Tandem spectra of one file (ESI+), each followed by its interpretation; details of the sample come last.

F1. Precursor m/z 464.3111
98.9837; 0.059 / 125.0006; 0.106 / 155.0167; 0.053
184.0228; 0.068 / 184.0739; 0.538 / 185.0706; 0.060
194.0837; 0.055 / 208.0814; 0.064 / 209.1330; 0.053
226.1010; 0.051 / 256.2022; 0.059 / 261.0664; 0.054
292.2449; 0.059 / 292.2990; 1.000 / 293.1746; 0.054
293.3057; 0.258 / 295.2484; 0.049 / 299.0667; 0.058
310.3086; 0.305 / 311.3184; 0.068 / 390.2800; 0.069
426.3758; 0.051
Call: Ion formula C23H47NO6P+; adduct and structure open. Class: Glycerophospholipids. Observed at 6.2 min.

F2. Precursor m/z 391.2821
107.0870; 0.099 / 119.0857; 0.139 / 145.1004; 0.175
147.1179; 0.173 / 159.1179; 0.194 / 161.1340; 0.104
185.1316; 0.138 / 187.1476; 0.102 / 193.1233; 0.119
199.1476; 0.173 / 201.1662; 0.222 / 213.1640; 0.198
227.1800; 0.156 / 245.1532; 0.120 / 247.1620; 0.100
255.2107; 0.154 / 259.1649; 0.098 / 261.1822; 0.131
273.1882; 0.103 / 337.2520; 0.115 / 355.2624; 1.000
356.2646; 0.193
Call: Level 2: cholic acid | C24H40O5 | [M+H-H2O]+ | CC(CCC(=O)O)C1CCC2C3C(O)CC4CC(O)CCC4(C)C3CC(O)C12C The spectrum does not separate it from CC(CCC(=O)O)C1CCC2(O)C3C(O)CC4CC(O)CCC4(C)C3CCC12C. Class: Lipids and lipid-like molecules > Steroids and steroid derivatives. Observed at 5.4 min.

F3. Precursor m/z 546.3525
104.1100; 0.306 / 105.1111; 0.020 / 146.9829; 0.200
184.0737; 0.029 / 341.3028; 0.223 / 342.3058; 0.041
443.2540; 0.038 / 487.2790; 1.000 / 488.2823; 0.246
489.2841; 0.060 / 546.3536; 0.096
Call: LPC 18:0, C26H54NO7P, [M+Na]+ (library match). Belongs to lysophosphatidylcholine. Observed at 6.4 min.

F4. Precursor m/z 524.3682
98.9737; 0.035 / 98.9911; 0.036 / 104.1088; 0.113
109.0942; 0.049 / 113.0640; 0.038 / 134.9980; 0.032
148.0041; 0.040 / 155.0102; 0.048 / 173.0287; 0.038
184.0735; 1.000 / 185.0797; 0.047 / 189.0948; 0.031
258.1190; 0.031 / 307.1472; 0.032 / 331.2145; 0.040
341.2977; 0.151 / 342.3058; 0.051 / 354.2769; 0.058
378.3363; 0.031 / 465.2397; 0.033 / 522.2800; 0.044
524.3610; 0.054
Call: Ion formula C26H55NO7P+; adduct and structure open. Class: Glycerophospholipids. Observed at 7.0 min.

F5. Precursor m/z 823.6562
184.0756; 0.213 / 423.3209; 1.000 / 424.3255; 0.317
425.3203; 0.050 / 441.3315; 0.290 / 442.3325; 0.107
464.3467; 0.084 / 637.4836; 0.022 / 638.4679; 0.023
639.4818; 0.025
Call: Ion formula C54H88NaO4+; adduct and structure open. Observed at 8.0 min.

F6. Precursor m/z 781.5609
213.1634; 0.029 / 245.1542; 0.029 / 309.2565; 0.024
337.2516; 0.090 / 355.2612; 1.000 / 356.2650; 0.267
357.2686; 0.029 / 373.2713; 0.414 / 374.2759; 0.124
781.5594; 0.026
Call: Ion formula C48H77O8+; adduct and structure open. Class: Steroids and steroid derivatives. Observed at 5.4 min.

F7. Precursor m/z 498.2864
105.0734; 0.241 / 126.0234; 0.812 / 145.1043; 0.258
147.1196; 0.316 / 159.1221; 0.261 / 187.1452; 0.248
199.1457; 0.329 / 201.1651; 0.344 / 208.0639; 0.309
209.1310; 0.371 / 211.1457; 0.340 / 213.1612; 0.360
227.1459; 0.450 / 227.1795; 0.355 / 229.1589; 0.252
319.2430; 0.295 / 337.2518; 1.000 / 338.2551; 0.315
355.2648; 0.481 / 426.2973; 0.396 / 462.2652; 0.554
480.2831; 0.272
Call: Ion formula C26H44NO6S+; adduct and structure open. Class: Steroids and steroid derivatives. Observed at 4.5 min.

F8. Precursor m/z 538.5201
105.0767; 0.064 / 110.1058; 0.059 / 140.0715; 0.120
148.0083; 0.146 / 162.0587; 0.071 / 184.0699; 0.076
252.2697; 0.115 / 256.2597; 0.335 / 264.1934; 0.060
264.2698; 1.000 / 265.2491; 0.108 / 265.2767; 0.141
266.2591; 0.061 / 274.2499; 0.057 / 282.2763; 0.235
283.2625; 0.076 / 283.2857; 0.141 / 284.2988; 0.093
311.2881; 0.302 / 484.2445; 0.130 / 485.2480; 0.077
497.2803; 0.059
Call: Fragments are those of a ceramide. Mass fits Cer 18:1;O2/16:0, C34H67NO3, as [M+H]+. Double-bond positions are not determined. Observed at 8.0 min.

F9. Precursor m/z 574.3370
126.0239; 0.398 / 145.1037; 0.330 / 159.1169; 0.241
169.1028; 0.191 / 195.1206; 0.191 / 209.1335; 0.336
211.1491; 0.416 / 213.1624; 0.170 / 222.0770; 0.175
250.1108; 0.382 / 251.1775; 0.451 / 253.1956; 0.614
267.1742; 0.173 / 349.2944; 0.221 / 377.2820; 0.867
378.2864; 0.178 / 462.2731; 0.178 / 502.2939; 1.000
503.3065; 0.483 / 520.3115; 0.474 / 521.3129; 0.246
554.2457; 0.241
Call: Ion C29H52NO8S+, likely [M+H]+ of C29H51NO8S; structure open. Class: Steroids and steroid derivatives. Observed at 4.4 min.

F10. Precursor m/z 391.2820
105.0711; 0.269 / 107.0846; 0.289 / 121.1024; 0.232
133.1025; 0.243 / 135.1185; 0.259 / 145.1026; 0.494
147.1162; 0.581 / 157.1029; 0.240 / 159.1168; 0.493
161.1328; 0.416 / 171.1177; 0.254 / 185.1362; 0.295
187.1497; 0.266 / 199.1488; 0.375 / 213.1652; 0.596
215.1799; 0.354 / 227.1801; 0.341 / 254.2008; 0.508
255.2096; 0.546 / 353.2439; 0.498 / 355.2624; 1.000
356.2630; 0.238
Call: Ion formula C24H39O4+; adduct and structure open. Class: Steroids and steroid derivatives. Observed at 4.6 min.

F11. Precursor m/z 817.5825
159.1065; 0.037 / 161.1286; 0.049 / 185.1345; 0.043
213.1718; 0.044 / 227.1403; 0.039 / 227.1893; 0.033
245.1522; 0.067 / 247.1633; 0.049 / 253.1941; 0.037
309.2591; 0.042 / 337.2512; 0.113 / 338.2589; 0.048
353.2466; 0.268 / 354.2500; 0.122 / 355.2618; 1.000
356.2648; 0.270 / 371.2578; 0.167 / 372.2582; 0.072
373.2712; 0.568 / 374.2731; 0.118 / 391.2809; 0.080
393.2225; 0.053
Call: Ion formula C48H81O10+; adduct and structure open. Class: Steroids and steroid derivatives. Observed at 4.5 min.
Ranked candidates for C24H40O5 [2M+H]+: cholic acid, CC(CCC(=O)O)C1CCC2C3C(O)CC4CC(O)CCC4(C)C3CC(O)C12C: 30% | something else: 70%

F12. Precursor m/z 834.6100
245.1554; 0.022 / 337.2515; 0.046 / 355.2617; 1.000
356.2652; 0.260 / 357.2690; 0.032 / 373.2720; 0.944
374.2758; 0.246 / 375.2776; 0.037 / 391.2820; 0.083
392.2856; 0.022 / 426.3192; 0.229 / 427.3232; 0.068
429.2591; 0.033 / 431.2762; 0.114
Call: Ion formula C48H84NO10+; adduct and structure open. Observed at 4.9 min.

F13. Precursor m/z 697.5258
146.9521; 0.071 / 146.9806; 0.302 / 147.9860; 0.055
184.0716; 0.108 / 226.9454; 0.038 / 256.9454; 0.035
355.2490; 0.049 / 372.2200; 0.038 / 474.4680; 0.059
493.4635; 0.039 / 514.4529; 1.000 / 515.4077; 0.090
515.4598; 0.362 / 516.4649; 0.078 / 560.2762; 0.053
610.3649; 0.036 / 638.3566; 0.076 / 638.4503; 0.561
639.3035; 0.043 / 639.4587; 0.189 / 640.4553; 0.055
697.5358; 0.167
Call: Ion C37H75N2NaO6P+, likely [M+Na]+ of C37H75N2O6P; structure open. Observed at 8.0 min.

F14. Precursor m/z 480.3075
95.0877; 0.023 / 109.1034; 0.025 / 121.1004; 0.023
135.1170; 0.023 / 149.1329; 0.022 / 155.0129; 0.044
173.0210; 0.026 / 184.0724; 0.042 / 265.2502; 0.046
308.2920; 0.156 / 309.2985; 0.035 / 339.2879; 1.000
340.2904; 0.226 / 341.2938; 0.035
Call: Level 3: LPE 18:1 | C23H46NO7P | [M+H]+. Observed at 6.0 min.

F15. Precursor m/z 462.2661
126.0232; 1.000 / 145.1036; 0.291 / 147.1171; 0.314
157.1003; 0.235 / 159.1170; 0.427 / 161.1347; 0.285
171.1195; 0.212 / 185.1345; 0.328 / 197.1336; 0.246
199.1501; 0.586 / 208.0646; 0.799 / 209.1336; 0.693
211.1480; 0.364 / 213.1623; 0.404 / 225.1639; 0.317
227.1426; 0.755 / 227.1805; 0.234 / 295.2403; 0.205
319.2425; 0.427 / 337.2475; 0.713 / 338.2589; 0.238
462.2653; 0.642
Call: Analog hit: Taurodeoxycholic acid | CC(CCC(=O)NCCS(=O)(=O)O)C1CCC2C3CCC4CC(O)CCC4(C)C3CC(O)C12C | [M+H-2H2O]+ | delta -2.0157 | -H2. Ion formula C26H40NO4S+. The scaffold is a hypothesis. Observed at 4.2 min.

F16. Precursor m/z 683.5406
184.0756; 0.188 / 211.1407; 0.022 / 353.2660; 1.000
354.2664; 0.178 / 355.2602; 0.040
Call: Ion formula C38H76NaO8+; adduct and structure open. Observed at 7.1 min.

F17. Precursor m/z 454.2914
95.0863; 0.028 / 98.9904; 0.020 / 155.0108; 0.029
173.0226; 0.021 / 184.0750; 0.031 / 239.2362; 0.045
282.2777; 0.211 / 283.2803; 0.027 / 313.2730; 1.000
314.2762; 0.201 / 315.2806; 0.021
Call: Level 3: LPE 16:0 | C21H44NO7P | [M+H]+. Observed at 5.8 min.

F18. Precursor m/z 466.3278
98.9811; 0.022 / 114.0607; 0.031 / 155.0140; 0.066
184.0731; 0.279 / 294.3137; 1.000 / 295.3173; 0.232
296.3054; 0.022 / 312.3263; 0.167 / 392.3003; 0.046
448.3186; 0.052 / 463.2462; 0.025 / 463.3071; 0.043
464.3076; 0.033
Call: Ion C23H49NO6P+, likely [M+H]+ of C23H48NO6P; structure open. Class: Glycerophospholipids. Observed at 6.5 min.
Ranked candidates for C23H48NO6P [M+H]+: CCCCCCCCC=CCCCCCCCCNCCOP(=O)(O)OCC(O)CO (in silico): 9% | something else: 91%

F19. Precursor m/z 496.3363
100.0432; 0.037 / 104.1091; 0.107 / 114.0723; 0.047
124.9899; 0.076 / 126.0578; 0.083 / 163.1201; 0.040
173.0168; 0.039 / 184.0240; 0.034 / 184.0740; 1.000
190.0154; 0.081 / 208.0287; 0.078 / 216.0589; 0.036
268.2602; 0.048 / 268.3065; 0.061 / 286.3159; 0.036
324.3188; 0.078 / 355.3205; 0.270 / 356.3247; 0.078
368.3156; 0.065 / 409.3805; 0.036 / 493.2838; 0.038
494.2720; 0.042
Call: Ion formula C24H51NO7P+; adduct and structure open. Class: Glycerophospholipids. Observed at 6.6 min.

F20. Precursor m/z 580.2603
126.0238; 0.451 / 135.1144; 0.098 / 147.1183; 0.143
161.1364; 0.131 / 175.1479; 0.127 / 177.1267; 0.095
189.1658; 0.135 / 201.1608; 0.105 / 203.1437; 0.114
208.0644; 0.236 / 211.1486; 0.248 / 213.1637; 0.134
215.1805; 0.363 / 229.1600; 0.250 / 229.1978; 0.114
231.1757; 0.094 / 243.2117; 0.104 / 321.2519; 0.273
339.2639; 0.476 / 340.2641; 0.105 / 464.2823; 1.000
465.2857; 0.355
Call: Level 2: C26H45NO9S2 | [M+H]+ | C1C(OS(=O)(=O)O)CCC2(C)C1CCC1C2CC(O)C2(C)C(C(C)CCC(=O)NCCS(=O)(=O)O)CCC12. Observed at 3.9 min.

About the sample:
Source given for the study: animalia
Instrument: maXis
Preparation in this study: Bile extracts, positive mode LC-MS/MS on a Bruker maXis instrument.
Method: positive mode LC-MS/MS, maXis
Material: bile
Data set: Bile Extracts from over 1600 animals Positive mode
Tags: Bile Acids, Animals, Bile Salts
